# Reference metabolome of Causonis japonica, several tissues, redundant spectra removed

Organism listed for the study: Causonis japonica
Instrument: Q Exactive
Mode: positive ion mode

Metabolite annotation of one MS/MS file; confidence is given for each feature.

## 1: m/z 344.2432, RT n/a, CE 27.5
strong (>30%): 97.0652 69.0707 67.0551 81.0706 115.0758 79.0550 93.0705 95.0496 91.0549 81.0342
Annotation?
Likely formula C18H30O5 ([M+NH4]+, ion C18H34NO5+).
Fragment ions: 67.0551 C5H7+; 69.0707 C5H9+; 79.0550 C6H7+; 81.0342 C5H5O+; 81.0706 C6H9+; 91.0549 C7H7+; 93.0705 C7H9+; 95.0496 C6H7O+; 97.0652 C6H9O+; 115.0758 C6H11O2+

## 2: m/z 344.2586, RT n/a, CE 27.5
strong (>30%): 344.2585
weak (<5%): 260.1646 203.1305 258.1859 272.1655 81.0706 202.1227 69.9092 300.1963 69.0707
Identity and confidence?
Likely formula C22H33NO2 ([M+H]+, ion C22H34NO2+).
Fragment ions: 69.0707 C5H9+; 81.0706 C6H9+; 202.1227 C13H16NO+ loss of C9H18O; 203.1305 C13H17NO+•; 258.1859 C17H24NO+ loss of C5H10O; 260.1646 C16H22NO2+ loss of C6H12; 272.1655 C17H22NO2+ loss of C5H12; 300.1963 C19H26NO2+ loss of C3H8; 344.2585 C22H34NO2+ precursor

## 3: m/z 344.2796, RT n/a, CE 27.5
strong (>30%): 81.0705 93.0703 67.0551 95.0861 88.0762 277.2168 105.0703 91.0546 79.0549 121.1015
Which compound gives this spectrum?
Composition C19H38NO4+; not identified further.
Fragment ions: 67.0551 C5H7+; 79.0549 C6H7+; 81.0705 C6H9+; 91.0546 C7H7+; 93.0703 C7H9+; 95.0861 C7H11+; 105.0703 C8H9+; 121.1015 C9H13+; 277.2168 C18H29O2+ loss of CH9NO2

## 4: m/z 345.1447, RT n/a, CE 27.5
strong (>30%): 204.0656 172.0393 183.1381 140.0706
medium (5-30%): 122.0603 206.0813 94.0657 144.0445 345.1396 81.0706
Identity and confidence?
Level 4: C18H20N2O5 | [M+H]+.
Fragment ions: 81.0706 C6H9+; 94.0657 C6H8N+; 122.0603 C7H8NO+; 140.0706 C7H10NO2+; 144.0445 C9H6NO+; 172.0393 C10H6NO2+ loss of C8H15NO3; 204.0656 C11H10NO3+ loss of C7H11NO2; 206.0813 C11H12NO3+ loss of C7H9NO2

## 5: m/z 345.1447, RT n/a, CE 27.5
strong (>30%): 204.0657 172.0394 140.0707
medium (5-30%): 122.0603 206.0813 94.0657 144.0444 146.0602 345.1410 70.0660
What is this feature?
Best formula C18H20N2O5 as [M+H]+; not identified further.
Fragment ions: 70.0660 C4H8N+; 94.0657 C6H8N+; 122.0603 C7H8NO+; 140.0707 C7H10NO2+; 144.0444 C9H6NO+; 146.0602 C9H8NO+ loss of C9H13NO4; 172.0394 C10H6NO2+ loss of C8H15NO3; 204.0657 C11H10NO3+ loss of C7H11NO2; 206.0813 C11H12NO3+ loss of C7H9NO2

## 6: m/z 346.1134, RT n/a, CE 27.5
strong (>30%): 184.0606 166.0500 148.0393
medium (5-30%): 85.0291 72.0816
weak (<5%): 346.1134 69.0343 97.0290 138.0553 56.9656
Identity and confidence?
Composition C14H20NO9+; not identified further.
Fragment ions: 72.0816 C4H10N+; 85.0291 C4H5O2+; 148.0393 C8H6NO2+ loss of C6H14O7; 166.0500 C8H8NO3+ loss of C6H12O6; 184.0606 C8H10NO4+ loss of C6H10O5; 346.1134 C14H20NO9+ precursor

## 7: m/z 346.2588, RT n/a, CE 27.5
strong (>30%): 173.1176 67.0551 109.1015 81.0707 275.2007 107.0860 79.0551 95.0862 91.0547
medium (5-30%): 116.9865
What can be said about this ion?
Likely formula C18H32O5 ([M+NH4]+, ion C18H36NO5+). Class: Fatty Acyls.
Fragment ions: 67.0551 C5H7+; 79.0551 C6H7+; 81.0707 C6H9+; 91.0547 C7H7+; 95.0862 C7H11+; 107.0860 C8H11+; 109.1015 C8H13+; 173.1176 C9H17O3+ loss of C9H19NO2; 275.2007 C18H27O2+ loss of H9NO3

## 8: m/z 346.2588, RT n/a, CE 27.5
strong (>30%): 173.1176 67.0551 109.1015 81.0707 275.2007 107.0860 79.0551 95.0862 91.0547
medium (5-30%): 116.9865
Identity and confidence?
Likely formula C18H32O5 ([M+NH4]+, ion C18H36NO5+). Class: Fatty Acyls.
Fragment ions: 67.0551 C5H7+; 79.0551 C6H7+; 81.0707 C6H9+; 91.0547 C7H7+; 95.0862 C7H11+; 107.0860 C8H11+; 109.1015 C8H13+; 173.1176 C9H17O3+ loss of C9H19NO2; 275.2007 C18H27O2+ loss of H9NO3
